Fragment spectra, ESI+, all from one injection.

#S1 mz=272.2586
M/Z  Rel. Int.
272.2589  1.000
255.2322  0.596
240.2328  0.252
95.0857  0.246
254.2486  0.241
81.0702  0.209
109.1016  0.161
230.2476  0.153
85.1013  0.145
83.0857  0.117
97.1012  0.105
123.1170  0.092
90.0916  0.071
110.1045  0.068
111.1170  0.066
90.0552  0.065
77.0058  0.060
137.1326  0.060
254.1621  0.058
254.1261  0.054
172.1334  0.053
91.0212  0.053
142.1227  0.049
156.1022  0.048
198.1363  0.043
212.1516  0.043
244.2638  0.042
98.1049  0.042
Ion C16H34NO2+, likely [M+H]+ of C16H33NO2; structure open. Confidence 0.93. Retention time: 633 s.
Assigned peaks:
- 81.0702 = C6H9+
- 83.0857 = C6H11+
- 85.1013 = C6H13+
- 90.0552 = C3H8NO2+
- 90.0916 = C4H12NO+
- 95.0857 = C7H11+
- 97.1012 = C7H13+
- 109.1016 = C8H13+
- 111.1170 = C8H15+
- 123.1170 = C9H15+
- 137.1326 = C10H17+
- 142.1227 = C8H16NO+
- 172.1334 = C9H18NO2+
- 230.2476 = C14H32NO+ (loss of C2H2O)
- 240.2328 = C15H30NO+ (loss of CH4O)
- 244.2638 = C15H34NO+ (loss of CO)
- 254.2486 = C16H32NO+ (loss of H2O)
- 255.2322 = C16H31O2+ (loss of NH3)
- 272.2589 = C16H34NO2+ precursor
Possible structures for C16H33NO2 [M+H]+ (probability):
- Myristoyl Ethanolamide, CCCCCCCCCCCCCC(=O)NCCO: 11%
- none of these: 89%

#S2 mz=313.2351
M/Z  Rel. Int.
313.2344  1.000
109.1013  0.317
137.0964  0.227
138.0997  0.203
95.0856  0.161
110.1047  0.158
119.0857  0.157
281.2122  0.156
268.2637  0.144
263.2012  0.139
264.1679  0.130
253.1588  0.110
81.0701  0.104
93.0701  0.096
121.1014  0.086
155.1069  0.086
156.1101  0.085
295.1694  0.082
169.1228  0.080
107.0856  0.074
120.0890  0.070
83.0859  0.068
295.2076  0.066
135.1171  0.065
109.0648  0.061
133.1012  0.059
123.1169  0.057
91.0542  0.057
Ion C16H34NaO4+, likely [M+Na]+ of C16H34O4; structure open. Likely class: Organooxygen compounds. This ion alone may not settle the call. Confidence 0.93. Retention time: 628 s.
Assigned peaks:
- 81.0701 = C6H9+
- 83.0859 = C6H11+
- 91.0542 = C7H7+
- 93.0701 = C7H9+
- 95.0856 = C7H11+
- 107.0856 = C8H11+
- 109.0648 = C7H9O+
- 109.1013 = C8H13+
- 119.0857 = C9H11+
- 121.1014 = C9H13+
- 123.1169 = C9H15+
- 133.1012 = C10H13+
- 135.1171 = C10H15+
- 137.0964 = C9H13O+
- 155.1069 = C9H15O2+
- 169.1228 = C10H17O2+
- 313.2344 = C16H34NaO4+ precursor

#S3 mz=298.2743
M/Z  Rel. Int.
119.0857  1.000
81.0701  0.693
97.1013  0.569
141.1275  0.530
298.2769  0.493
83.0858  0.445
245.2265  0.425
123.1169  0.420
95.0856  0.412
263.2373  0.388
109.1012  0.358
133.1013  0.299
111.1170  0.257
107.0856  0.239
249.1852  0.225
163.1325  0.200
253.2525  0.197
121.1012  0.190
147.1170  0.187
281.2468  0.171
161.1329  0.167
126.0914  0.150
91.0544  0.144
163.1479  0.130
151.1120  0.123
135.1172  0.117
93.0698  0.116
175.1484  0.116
Composition C18H36NO2+; not identified further. Confidence 1.00. Retention time: 633 s.
Assigned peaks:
- 81.0701 = C6H9+
- 83.0858 = C6H11+
- 91.0544 = C7H7+
- 93.0698 = C7H9+
- 95.0856 = C7H11+
- 97.1013 = C7H13+
- 107.0856 = C8H11+
- 109.1012 = C8H13+
- 111.1170 = C8H15+
- 119.0857 = C9H11+
- 121.1012 = C9H13+
- 123.1169 = C9H15+
- 126.0914 = C7H12NO+
- 133.1013 = C10H13+
- 135.1172 = C10H15+
- 141.1275 = C9H17O+
- 147.1170 = C11H15+
- 151.1120 = C10H15O+
- 161.1329 = C12H17+
- 163.1479 = C12H19+
- 245.2265 = C18H29+ (loss of 2 H2O + NH3)
- 253.2525 = C17H33O+ (loss of CH3NO)
- 263.2373 = C18H31O+ (loss of H2O + NH3)
- 298.2769 = C18H36NO2+ precursor

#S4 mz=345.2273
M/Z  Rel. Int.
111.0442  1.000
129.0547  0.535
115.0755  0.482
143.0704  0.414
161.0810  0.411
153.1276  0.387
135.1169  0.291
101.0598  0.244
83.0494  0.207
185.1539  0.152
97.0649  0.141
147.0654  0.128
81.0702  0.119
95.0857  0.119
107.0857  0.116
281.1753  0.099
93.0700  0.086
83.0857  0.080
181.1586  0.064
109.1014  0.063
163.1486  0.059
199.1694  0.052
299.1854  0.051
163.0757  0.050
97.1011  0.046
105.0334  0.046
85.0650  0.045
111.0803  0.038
Ion C18H33O6+, likely [M+H]+ of C18H32O6; structure open. Confidence 0.99. Retention time: 630 s.
Assigned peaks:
- 81.0702 = C6H9+
- 83.0494 = C5H7O+
- 83.0857 = C6H11+
- 85.0650 = C5H9O+
- 93.0700 = C7H9+
- 95.0857 = C7H11+
- 97.0649 = C6H9O+
- 97.1011 = C7H13+
- 101.0598 = C5H9O2+
- 105.0334 = C7H5O+
- 107.0857 = C8H11+
- 109.1014 = C8H13+
- 111.0442 = C6H7O2+
- 115.0755 = C6H11O2+
- 129.0547 = C6H9O3+
- 135.1169 = C10H15+
- 143.0704 = C7H11O3+
- 147.0654 = C6H11O4+
- 153.1276 = C10H17O+
- 161.0810 = C7H13O4+
- 163.0757 = C10H11O2+
- 163.1486 = C12H19+
- 181.1586 = C12H21O+
- 185.1539 = C11H21O2+
- 199.1694 = C12H23O2+
- 281.1753 = C16H25O4+ (loss of C2H8O2)
- 299.1854 = C16H27O5+ (loss of C2H6O)

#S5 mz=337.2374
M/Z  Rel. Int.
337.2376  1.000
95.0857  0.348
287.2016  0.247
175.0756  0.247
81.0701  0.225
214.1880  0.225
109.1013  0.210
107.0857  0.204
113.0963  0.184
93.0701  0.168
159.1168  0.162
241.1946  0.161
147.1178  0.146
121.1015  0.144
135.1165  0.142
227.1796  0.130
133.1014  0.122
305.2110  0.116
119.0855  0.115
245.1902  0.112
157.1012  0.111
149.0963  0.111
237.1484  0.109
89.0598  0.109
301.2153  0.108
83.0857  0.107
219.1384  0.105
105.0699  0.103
Composition C20H33O4+; not identified further. Confidence 0.99. Retention time: 627 s.
Assigned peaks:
- 81.0701 = C6H9+
- 83.0857 = C6H11+
- 93.0701 = C7H9+
- 95.0857 = C7H11+
- 105.0699 = C8H9+
- 107.0857 = C8H11+
- 109.1013 = C8H13+
- 113.0963 = C7H13O+
- 119.0855 = C9H11+
- 121.1015 = C9H13+
- 133.1014 = C10H13+
- 135.1165 = C10H15+
- 147.1178 = C11H15+
- 149.0963 = C10H13O+
- 157.1012 = C12H13+
- 159.1168 = C12H15+
- 175.0756 = C11H11O2+
- 219.1384 = C14H19O2+
- 227.1796 = C17H23+
- 237.1484 = C14H21O3+
- 241.1946 = C18H25+ (loss of C2H8O4)
- 245.1902 = C17H25O+ (loss of C3H8O3)
- 287.2016 = C19H27O2+ (loss of CH6O2)
- 305.2110 = C19H29O3+ (loss of CH4O)
- 337.2376 = C20H33O4+ precursor

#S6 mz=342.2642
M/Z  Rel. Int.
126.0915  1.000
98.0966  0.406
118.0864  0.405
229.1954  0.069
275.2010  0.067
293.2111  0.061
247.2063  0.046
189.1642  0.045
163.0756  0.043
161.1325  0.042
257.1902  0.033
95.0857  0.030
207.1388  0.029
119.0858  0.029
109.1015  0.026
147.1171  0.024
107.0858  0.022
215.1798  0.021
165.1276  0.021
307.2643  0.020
Composition C19H36NO4+; not identified further. Confidence 1.00. Retention time: 632 s.
Assigned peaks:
- 161.1325 = C12H17+
- 163.0756 = C10H11O2+
- 229.1954 = C17H25+
- 247.2063 = C17H27O+ (loss of C2H9NO3)
- 275.2010 = C18H27O2+ (loss of CH9NO2)
- 293.2111 = C18H29O3+ (loss of CH7NO)

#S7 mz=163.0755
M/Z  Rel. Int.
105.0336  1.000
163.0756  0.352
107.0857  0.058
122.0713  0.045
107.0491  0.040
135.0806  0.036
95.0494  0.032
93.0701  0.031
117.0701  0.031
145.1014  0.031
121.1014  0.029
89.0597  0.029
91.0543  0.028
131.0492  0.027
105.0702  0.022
Composition C10H11O2+; not identified further. Confidence 1.00. Retention time: 633 s.
Assigned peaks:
- 105.0336 = C7H5O+ (loss of C3H6O)
- 107.0857 = C8H11+ (loss of C2O2)
- 163.0756 = C10H11O2+ precursor

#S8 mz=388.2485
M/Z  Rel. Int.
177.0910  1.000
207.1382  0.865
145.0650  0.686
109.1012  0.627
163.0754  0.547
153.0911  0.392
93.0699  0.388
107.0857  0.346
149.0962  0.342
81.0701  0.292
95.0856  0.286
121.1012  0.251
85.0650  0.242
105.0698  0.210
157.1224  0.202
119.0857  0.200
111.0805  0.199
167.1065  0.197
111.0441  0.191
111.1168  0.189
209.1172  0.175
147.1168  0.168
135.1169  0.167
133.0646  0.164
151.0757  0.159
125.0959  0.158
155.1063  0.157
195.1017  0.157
Composition C23H34NO4+; not identified further. Confidence 0.99. Retention time: 629 s.
Assigned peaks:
- 81.0701 = C6H9+
- 85.0650 = C5H9O+
- 93.0699 = C7H9+
- 95.0856 = C7H11+
- 105.0698 = C8H9+
- 107.0857 = C8H11+
- 109.1012 = C8H13+
- 111.0441 = C6H7O2+
- 111.0805 = C7H11O+
- 111.1168 = C8H15+
- 119.0857 = C9H11+
- 121.1012 = C9H13+
- 125.0959 = C8H13O+
- 133.0646 = C9H9O+
- 135.1169 = C10H15+
- 145.0650 = C10H9O+
- 147.1168 = C11H15+
- 149.0962 = C10H13O+
- 151.0757 = C9H11O2+
- 153.0911 = C9H13O2+
- 155.1063 = C9H15O2+
- 157.1224 = C9H17O2+
- 163.0754 = C10H11O2+
- 167.1065 = C10H15O2+
- 177.0910 = C11H13O2+
- 195.1017 = C11H15O3+
- 207.1382 = C13H19O2+
- 209.1172 = C12H17O3+

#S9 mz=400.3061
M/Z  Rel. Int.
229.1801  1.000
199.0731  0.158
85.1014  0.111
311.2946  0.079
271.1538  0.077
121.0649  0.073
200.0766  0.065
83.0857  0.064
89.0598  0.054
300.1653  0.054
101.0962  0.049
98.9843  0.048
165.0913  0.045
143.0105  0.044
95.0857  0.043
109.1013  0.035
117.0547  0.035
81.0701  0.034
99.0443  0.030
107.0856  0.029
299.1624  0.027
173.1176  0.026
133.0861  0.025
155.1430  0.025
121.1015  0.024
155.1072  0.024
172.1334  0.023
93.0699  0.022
Ion C22H42NO5+, likely [M+NH4]+ of C22H38O5; structure open. Confidence 0.94. Retention time: 629 s.
Assigned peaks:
- 83.0857 = C6H11+
- 85.1014 = C6H13+
- 95.0857 = C7H11+
- 101.0962 = C6H13O+
- 121.0649 = C8H9O+
- 165.0913 = C10H13O2+
- 229.1801 = C13H25O3+
- 271.1538 = C14H23O5+
- 311.2946 = C20H39O2+ (loss of C2H3NO3)
Possible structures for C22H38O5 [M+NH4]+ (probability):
- Triton X-45(n=4), CC(C)(C)CC(C)(C)c1ccc(OCCOCCOCCOCCO)cc1: 11%
- none of these: 89%

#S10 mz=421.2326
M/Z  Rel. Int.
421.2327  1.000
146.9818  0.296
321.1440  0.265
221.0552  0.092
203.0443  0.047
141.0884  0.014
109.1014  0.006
Ion C18H39NaO7P+, likely [M+Na]+ of C18H39O7P; structure open. Confidence 1.00. Retention time: 630 s.
Assigned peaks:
- 141.0884 = C6H14NaO2+
- 146.9818 = C2H5NaO4P+
- 203.0443 = C6H13NaO4P+
- 221.0552 = C6H15NaO5P+
- 321.1440 = C12H27NaO6P+
- 421.2327 = C18H39NaO7P+ precursor
Possible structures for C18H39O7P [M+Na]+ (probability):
- Tri(butoxyethyl)phosphate, CCCCOCCOP(=O)(OCCOCCCC)OCCOCCCC: 17%
- none of these: 83%

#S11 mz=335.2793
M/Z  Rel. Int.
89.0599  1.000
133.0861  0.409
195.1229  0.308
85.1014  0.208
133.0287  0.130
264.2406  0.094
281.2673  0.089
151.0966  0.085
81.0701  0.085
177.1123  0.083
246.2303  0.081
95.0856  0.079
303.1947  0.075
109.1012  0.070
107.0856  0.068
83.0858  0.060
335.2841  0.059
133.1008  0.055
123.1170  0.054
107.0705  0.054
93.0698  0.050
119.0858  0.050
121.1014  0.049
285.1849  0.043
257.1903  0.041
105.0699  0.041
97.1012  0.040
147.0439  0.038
Ion C18H39O5+, likely [M+H]+ of C18H38O5; structure open. Confidence 0.96. Retention time: 628 s.
Assigned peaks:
- 81.0701 = C6H9+
- 83.0858 = C6H11+
- 85.1014 = C6H13+
- 93.0698 = C7H9+
- 95.0856 = C7H11+
- 105.0699 = C8H9+
- 107.0705 = C4H11O3+
- 107.0856 = C8H11+
- 109.1012 = C8H13+
- 119.0858 = C9H11+
- 121.1014 = C9H13+
- 123.1170 = C9H15+
- 133.1008 = C10H13+
- 151.0966 = C6H15O4+
- 195.1229 = C8H19O5+
Possible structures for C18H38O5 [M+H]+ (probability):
- 2-[2-[2-(2-decoxyethoxy)ethoxy]ethoxy]ethanol, CCCCCCCCCCOCCOCCOCCOCCO: 30%
- 2-[2-[2-[2-(3-methylnonoxy)ethoxy]ethoxy]ethoxy]ethanol, CCCCCCC(C)CCOCCOCCOCCOCCO: 7%
- 2-[2-[2-[2-(8-methylnonoxy)ethoxy]ethoxy]ethoxy]ethanol, CC(C)CCCCCCCOCCOCCOCCOCCO: 6%
- 2-[2-[2-[2-(7-methylnonoxy)ethoxy]ethoxy]ethoxy]ethanol, CCC(C)CCCCCCOCCOCCOCCOCCO: 3%
- none of these: 54%

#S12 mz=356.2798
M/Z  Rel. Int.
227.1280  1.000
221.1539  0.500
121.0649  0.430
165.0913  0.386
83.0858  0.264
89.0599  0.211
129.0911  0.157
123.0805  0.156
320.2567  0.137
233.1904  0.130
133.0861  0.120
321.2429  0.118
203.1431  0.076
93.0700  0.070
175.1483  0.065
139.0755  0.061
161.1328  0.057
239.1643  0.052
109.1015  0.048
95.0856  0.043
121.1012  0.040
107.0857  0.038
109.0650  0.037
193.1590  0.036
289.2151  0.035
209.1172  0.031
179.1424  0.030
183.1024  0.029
Ion C20H38NO4+, likely [M+NH4]+ of C20H34O4; structure open. Likely class: Benzene and substituted derivatives. Confidence 0.92. Retention time: 631 s.
Assigned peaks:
- 83.0858 = C6H11+
- 93.0700 = C7H9+
- 95.0856 = C7H11+
- 109.1015 = C8H13+
- 121.0649 = C8H9O+
- 123.0805 = C8H11O+
- 129.0911 = C7H13O2+
- 139.0755 = C8H11O2+
- 161.1328 = C12H17+
- 165.0913 = C10H13O2+
- 175.1483 = C13H19+
- 227.1280 = C12H19O4+
- 239.1643 = C14H23O3+
- 321.2429 = C20H33O3+ (loss of H2O + NH3)
Possible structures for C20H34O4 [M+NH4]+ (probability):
- CC(C)(C)CC(C)(C)c1ccc(OCCOCCOCCO)cc1: 49%
- none of these: 51%

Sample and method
Source given for the study: environmental samples
MS platform: Q Exactive
Study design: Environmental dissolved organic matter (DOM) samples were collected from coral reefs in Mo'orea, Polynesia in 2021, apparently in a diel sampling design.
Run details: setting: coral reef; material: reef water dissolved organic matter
Project: Moorea2021 Diel PearlJam Recharge
Repository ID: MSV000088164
